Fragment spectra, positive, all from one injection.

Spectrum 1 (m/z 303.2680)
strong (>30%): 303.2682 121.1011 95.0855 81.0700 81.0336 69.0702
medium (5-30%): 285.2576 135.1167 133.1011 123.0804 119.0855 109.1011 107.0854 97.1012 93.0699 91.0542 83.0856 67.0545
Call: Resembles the [M+H-H2O]+ spectrum of FA 20:3 (m/z 289.2526); the precursor differs by +CH2. (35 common, 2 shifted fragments) That gives C21H35O+. Suggests one more CH2 (methylated form or homolog). The formula is firmer than the structure. Retention 6.9 min.

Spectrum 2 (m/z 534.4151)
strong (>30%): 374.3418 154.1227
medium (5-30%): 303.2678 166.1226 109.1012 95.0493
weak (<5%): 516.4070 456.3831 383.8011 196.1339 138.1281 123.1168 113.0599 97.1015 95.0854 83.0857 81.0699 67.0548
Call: Ion formula C32H56NO5+; adduct and structure open. Retention 7.0 min.

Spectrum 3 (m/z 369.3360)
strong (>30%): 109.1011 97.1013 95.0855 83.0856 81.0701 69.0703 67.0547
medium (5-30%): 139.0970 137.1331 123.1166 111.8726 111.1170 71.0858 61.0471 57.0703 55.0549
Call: Ion formula C23H45O3+; adduct and structure open. Retention 7.1 min.

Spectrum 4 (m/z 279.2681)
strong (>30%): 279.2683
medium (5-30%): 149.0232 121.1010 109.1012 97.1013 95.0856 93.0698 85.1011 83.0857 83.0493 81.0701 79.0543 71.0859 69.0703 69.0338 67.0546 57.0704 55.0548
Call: Fragment formulas: 95.0856 C7H11+, 83.0493 C5H7O+, 81.0701 C6H9+, 79.0543 C6H7+, 71.0859 C5H11+, 57.0704 C4H9+. Ion formula C19H35O+; adduct and structure open. Retention 7.2 min.
Possible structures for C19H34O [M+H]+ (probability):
0.07 nonadec-1-yn-4-one, C#CCC(=O)CCCCCCCCCCCCCCC
0.05 C#CC(O)C=CCCCCCCCCCCCCCC (in silico)
0.88 not listed

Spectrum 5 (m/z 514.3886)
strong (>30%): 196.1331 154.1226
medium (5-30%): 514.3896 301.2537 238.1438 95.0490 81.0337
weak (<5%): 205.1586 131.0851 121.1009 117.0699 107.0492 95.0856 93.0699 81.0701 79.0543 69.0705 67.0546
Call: Ion formula probably C32H52NO4+. Retention 7.1 min.

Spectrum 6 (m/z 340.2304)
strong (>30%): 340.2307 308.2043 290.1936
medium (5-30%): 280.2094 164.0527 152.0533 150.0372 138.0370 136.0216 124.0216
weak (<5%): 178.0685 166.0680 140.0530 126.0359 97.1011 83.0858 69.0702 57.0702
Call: Likely formula C19H33NO2S ([M+H]+, ion C19H34NO2S+). Retention 7.3 min.

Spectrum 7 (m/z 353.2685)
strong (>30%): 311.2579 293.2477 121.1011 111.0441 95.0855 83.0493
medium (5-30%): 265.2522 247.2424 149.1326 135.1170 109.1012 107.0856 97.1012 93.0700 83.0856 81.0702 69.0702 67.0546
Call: Main product ions: 311.2579 C19H35O3+, 293.2477 C19H33O2+. Likely formula C21H36O4 ([M+H]+, ion C21H37O4+). Retention 6.8 min.

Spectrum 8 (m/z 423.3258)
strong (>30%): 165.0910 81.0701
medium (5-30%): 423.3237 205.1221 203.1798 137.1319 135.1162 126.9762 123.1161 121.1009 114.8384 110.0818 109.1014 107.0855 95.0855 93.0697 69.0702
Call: Main product ions: 165.0910 C10H13O2+, 95.0855 C7H11+, 81.0701 C6H9+. Ion formula C29H43O2+; adduct and structure open. Likely class: Prenol lipids. Retention 7.5 min.
Possible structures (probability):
0.22 CC(C)=CCCC(C)=CC=CC(C)=CCCC1(C)CCc2c(C)c(O)c(C)c(C)c2O1 as [M+H]+
0.21 Vatiquinone, CC(C)=CCCC(C)=CCCC(C)=CCCC(C)(O)CCC1=C(C)C(=O)C(C)=C(C)C1=O as [M+H-H2O]+
0.57 not listed

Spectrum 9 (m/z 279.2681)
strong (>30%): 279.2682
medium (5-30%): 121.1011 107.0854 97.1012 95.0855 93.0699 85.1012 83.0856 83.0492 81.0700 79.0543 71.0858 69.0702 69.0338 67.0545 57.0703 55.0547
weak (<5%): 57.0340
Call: Ion formula C19H35O+; adduct and structure open. Retention 6.8 min.

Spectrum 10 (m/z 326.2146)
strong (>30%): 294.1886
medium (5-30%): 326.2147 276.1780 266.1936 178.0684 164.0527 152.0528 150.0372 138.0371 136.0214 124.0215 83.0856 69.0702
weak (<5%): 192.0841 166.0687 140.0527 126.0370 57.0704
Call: Likely formula C18H31NO2S ([M+H]+, ion C18H32NO2S+). Likely class: Azoles. Retention 7.1 min.
Possible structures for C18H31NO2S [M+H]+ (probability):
0.14 CCCCCCCCCCCCCc1scnc1C(=O)OC (in silico)
0.86 not listed

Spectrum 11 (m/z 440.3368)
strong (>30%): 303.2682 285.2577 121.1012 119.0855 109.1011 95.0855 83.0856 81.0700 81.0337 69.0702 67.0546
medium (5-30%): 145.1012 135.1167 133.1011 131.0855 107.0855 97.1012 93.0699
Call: Likely formula C25H42O5 ([M+NH4]+, ion C25H46NO5+). Likely class: Fatty Acyls. Retention 7.0 min.

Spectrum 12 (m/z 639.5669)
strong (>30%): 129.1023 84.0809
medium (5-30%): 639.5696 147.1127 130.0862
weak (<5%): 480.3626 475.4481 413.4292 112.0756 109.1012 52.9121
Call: Ion formula C38H75N2O5+; adduct and structure open. Retention 7.0 min.

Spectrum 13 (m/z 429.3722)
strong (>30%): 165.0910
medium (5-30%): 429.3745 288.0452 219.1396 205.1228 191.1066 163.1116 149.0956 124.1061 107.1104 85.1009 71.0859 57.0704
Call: Ion formula C29H49O2+; adduct and structure open. Likely class: Prenol lipids. Retention 7.8 min.

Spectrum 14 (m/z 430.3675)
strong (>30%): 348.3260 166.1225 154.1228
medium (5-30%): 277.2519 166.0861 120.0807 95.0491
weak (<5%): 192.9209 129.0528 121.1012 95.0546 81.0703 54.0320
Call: Ion formula C28H48NO2+; adduct and structure open. Retention 6.9 min.

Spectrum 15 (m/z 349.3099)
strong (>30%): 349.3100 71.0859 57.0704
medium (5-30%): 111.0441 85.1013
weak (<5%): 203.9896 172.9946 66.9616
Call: Ion formula C23H41O2+; adduct and structure open. Retention 7.2 min.

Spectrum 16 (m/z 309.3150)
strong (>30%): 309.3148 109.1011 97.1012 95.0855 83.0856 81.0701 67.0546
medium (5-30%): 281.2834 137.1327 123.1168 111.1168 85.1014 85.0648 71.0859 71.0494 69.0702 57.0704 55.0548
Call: Ion formula C21H41O+; adduct and structure open. Retention 6.8 min.

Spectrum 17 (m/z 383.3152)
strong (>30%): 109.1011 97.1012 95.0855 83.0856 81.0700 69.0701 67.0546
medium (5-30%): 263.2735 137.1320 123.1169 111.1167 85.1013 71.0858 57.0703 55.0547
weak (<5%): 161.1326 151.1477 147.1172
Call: Ion formula C23H43O4+; adduct and structure open. Retention 7.1 min.

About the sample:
Sample origin: Homo sapiens
Instrument: Q Exactive
Run details: time: 14 days after diet start; treatment: Rox diet; material: feces; clinical group: rheumatoid arthritis
Dataset: Pilot Data - Human Rheumatoid arthritis
Tags: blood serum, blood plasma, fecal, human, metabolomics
